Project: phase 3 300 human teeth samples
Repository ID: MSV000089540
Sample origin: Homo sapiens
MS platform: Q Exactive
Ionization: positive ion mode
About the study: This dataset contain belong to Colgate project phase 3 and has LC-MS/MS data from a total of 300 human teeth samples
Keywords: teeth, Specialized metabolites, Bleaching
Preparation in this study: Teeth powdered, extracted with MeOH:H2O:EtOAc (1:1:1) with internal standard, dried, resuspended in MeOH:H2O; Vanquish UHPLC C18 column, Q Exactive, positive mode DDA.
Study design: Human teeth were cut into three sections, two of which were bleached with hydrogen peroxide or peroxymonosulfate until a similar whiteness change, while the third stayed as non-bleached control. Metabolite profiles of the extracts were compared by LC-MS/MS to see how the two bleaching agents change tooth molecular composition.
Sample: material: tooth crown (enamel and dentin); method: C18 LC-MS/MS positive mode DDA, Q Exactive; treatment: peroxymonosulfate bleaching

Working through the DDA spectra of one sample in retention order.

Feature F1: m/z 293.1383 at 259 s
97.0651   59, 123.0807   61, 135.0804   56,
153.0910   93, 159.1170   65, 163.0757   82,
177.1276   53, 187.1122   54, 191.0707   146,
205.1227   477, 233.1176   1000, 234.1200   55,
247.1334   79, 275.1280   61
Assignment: Composition C16H21O5+; not identified further.
Peak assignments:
  275.1280 C16H19O4+ loss of H2O
  247.1334 C15H19O3+ loss of CH2O2
  233.1176 C14H17O3+ loss of C2H4O2
  205.1227 C13H17O2+ loss of C3H4O3
  191.0707 C11H11O3+
  187.1122 C13H15O+
  177.1276 C12H17O+
  163.0757 C10H11O2+
  159.1170 C12H15+
  153.0910 C9H13O2+
  135.0804 C9H11O+
  97.0651 C6H9O+

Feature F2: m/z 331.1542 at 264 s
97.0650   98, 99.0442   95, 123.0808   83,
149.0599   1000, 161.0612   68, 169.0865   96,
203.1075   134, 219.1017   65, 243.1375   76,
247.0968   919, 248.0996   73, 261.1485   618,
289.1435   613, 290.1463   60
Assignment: Composition C19H23O5+; not identified further.
Peak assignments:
  289.1435 C17H21O4+ loss of C2H2O
  261.1485 C16H21O3+ loss of C3H2O2
  247.0968 C14H15O4+ loss of C5H8O
  219.1017 C13H15O3+
  203.1075 C13H15O2+
  169.0865 C9H13O3+
  149.0599 C9H9O2+
  99.0442 C5H7O2+
  97.0650 C6H9O+

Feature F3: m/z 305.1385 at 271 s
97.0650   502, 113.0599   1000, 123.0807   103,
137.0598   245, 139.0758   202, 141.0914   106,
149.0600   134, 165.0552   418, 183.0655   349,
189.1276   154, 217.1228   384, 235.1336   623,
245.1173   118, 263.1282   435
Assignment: Composition C17H21O5+; not identified further.
Peak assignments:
  263.1282 C15H19O4+ loss of C2H2O
  245.1173 C15H17O3+ loss of C2H4O2
  235.1336 C14H19O3+ loss of C3H2O2
  217.1228 C14H17O2+ loss of C3H4O3
  189.1276 C13H17O+
  183.0655 C9H11O4+
  165.0552 C9H9O3+
  149.0600 C9H9O2+
  141.0914 C8H13O2+
  139.0758 C8H11O2+
  137.0598 C8H9O2+
  113.0599 C6H9O2+
  97.0650 C6H9O+

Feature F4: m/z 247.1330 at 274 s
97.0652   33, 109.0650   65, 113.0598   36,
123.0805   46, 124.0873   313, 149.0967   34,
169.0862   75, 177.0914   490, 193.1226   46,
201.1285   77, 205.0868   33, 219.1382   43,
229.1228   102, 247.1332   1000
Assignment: Composition C15H19O3+; not identified further.
Peak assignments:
  247.1332 precursor
  229.1228 C15H17O2+ loss of H2O
  219.1382 C14H19O2+ loss of CO
  205.0868 C12H13O3+ loss of C3H6
  201.1285 C14H17O+ loss of CH2O2
  193.1226 C12H17O2+ loss of C3H2O
  177.0914 C11H13O2+ loss of C4H6O
  169.0862 C9H13O3+ loss of C6H6
  149.0967 C10H13O+ loss of C5H6O2
  113.0598 C6H9O2+
  109.0650 C7H9O+
  97.0652 C6H9O+

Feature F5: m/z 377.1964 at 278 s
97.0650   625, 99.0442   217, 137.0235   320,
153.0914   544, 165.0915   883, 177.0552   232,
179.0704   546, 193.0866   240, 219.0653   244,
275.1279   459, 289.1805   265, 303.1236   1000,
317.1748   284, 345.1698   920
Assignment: Ion C21H29O6+, likely [M+H]+ of C21H28O6; structure open.
Peak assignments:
  345.1698 C20H25O5+ loss of CH4O
  317.1748 C19H25O4+ loss of C2H4O2
  303.1236 C17H19O5+ loss of C4H10O
  289.1805 C18H25O3+ loss of C3H4O3
  275.1279 C16H19O4+
  219.0653 C12H11O4+
  193.0866 C11H13O3+
  179.0704 C10H11O3+
  177.0552 C10H9O3+
  165.0915 C10H13O2+
  153.0914 C9H13O2+
  137.0235 C7H5O3+
  99.0442 C5H7O2+
  97.0650 C6H9O+

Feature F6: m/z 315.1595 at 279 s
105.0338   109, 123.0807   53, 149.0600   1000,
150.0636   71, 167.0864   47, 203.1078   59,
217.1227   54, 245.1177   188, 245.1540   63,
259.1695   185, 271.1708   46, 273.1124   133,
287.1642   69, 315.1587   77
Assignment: Best ion formula, uncertain: C19H23O4+.
Peak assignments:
  315.1587 precursor
  287.1642 C18H23O3+ loss of CO
  273.1124 C16H17O4+ loss of C3H6
  271.1708 C18H23O2+ loss of CO2
  259.1695 C17H23O2+ loss of C2O2
  245.1540 C16H21O2+ loss of C3H2O2
  245.1177 C15H17O3+ loss of C4H6O
  217.1227 C14H17O2+ loss of C5H6O2
  203.1078 C13H15O2+
  167.0864 C13H11+
  149.0600 C9H9O2+
  105.0338 C7H5O+

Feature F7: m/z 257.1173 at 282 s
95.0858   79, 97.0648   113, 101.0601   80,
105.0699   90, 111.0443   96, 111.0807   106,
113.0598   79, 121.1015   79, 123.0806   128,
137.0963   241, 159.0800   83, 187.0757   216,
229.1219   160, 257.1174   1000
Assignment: Composition C16H17O3+; not identified further.
Peak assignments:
  257.1174 precursor
  229.1219 C15H17O2+ loss of CO
  187.0757 C12H11O2+ loss of C4H6O
  159.0800 C11H11O+ loss of C5H6O2
  137.0963 C9H13O+
  121.1015 C9H13+
  113.0598 C6H9O2+
  111.0807 C7H11O+
  111.0443 C6H7O2+
  105.0699 C8H9+
  101.0601 C5H9O2+
  97.0648 C6H9O+
  95.0858 C7H11+

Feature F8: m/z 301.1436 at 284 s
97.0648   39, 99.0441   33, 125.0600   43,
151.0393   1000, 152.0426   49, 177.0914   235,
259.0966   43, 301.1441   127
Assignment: Ion C18H21O4+, likely [M+H]+ of C18H20O4; structure open. Class: Benzene and substituted derivatives.
Peak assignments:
  301.1441 precursor
  259.0966 C15H15O4+ loss of C3H6
  177.0914 C11H13O2+
  151.0393 C8H7O3+
  125.0600 C7H9O2+

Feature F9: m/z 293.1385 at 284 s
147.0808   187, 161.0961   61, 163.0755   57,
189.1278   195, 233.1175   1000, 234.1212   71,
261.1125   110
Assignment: Ion C16H21O5+, likely [M+H]+ of C16H20O5; structure open.
Peak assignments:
  261.1125 C15H17O4+ loss of CH4O
  233.1175 C14H17O3+ loss of C2H4O2
  189.1278 C13H17O+
  163.0755 C10H11O2+
  161.0961 C11H13O+
  147.0808 C10H11O+

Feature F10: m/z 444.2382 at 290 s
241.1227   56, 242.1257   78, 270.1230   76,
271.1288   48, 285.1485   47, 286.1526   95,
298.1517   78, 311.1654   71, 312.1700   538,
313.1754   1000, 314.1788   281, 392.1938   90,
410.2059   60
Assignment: Unknown.

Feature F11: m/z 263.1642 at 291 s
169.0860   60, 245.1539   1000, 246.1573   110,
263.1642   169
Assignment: Composition C16H23O3+; not identified further.
Peak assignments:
  263.1642 precursor
  245.1539 C16H21O2+ loss of H2O
  169.0860 C9H13O3+ loss of C7H10

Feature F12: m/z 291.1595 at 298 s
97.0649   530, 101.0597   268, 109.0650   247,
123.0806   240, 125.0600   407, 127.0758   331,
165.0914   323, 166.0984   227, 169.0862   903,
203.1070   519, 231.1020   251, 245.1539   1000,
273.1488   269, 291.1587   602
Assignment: Composition C17H23O4+; not identified further.
Peak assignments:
  291.1587 precursor
  273.1488 C17H21O3+ loss of H2O
  245.1539 C16H21O2+ loss of CH2O2
  231.1020 C14H15O3+ loss of C3H8O
  203.1070 C13H15O2+ loss of C4H8O2
  169.0862 C9H13O3+
  166.0984 C10H14O2+•
  165.0914 C10H13O2+
  127.0758 C7H11O2+
  125.0600 C7H9O2+
  109.0650 C7H9O+
  101.0597 C5H9O2+
  97.0649 C6H9O+

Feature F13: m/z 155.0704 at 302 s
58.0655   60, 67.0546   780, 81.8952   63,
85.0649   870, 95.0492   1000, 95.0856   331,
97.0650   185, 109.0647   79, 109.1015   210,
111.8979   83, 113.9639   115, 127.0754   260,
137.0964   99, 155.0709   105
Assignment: Composition C8H11O3+; not identified further.
Peak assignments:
  155.0709 precursor
  127.0754 C7H11O2+ loss of CO
  109.0647 C7H9O+ loss of CH2O2
  97.0650 C6H9O+ loss of C2H2O2
  95.0492 C6H7O+ loss of C2H4O2
  85.0649 C5H9O+ loss of C3H2O2
  67.0546 C5H7+ loss of C3H4O3

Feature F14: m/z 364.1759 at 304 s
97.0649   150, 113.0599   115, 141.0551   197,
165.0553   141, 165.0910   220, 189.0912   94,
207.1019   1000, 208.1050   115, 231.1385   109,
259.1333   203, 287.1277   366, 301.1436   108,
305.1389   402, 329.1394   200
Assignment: Ion C19H26NO6+, likely [M+NH4]+ of C19H22O6; structure open.
Peak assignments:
  329.1394 C19H21O5+ loss of H2O + NH3
  305.1389 C17H21O5+ loss of C2H5NO
  301.1436 C18H21O4+ loss of CH5NO2
  287.1277 C17H19O4+ loss of C2H7NO2
  259.1333 C16H19O3+
  231.1385 C15H19O2+
  207.1019 C12H15O3+
  189.0912 C12H13O2+
  165.0910 C10H13O2+
  165.0553 C9H9O3+
  141.0551 C7H9O3+
  113.0599 C6H9O2+
  97.0649 C6H9O+

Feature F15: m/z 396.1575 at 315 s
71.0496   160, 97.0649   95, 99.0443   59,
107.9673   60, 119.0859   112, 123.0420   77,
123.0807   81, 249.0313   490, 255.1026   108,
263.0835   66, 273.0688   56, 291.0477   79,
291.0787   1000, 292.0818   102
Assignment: Ion C20H27ClNO5+, likely [M+NH4]+ of C20H23ClO5; structure open.
Peak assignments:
  291.0787 C16H16ClO3+
  263.0835 C15H16ClO2+
  255.1026 C13H18ClNO2+•
  249.0313 C13H10ClO3+
  119.0859 C9H11+
  99.0443 C5H7O2+
  97.0649 C6H9O+
  71.0496 C4H7O+

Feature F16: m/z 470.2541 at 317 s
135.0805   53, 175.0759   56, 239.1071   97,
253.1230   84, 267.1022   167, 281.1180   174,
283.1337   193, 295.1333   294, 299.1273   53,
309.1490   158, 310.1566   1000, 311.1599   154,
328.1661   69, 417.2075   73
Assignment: Not annotated.

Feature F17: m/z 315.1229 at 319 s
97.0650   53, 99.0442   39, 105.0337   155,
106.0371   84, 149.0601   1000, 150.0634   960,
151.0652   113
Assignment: Composition C18H19O5+; not identified further. Possibly formed in the source.
Peak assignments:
  149.0601 C9H9O2+
  105.0337 C7H5O+
  97.0650 C6H9O+

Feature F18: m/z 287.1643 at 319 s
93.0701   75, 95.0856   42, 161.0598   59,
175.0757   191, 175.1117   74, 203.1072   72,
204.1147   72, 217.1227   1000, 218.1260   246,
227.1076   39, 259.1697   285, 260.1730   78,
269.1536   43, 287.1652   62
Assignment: Composition C18H23O3+; not identified further.
Peak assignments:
  287.1652 precursor
  269.1536 C18H21O2+ loss of H2O
  259.1697 C17H23O2+ loss of CO
  217.1227 C14H17O2+ loss of C4H6O
  203.1072 C13H15O2+ loss of C5H8O
  175.1117 C12H15O+
  175.0757 C11H11O2+
  161.0598 C10H9O2+
  95.0856 C7H11+
  93.0701 C7H9+

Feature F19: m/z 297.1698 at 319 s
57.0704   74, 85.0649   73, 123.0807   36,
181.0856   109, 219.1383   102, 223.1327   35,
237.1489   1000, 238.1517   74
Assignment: Ion C16H25O5+, likely [M+H]+ of C16H24O5; structure open.
Peak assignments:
  237.1489 C14H21O3+ loss of C2H4O2
  219.1383 C14H19O2+ loss of C2H6O3
  181.0856 C10H13O3+
  85.0649 C5H9O+
  57.0704 C4H9+

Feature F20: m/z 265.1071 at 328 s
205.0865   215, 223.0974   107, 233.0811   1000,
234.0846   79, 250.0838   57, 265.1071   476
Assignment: Composition C14H17O5+; not identified further.
Peak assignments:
  265.1071 precursor
  233.0811 C13H13O4+ loss of CH4O
  223.0974 C12H15O4+ loss of C2H2O
  205.0865 C12H13O3+ loss of C2H4O2
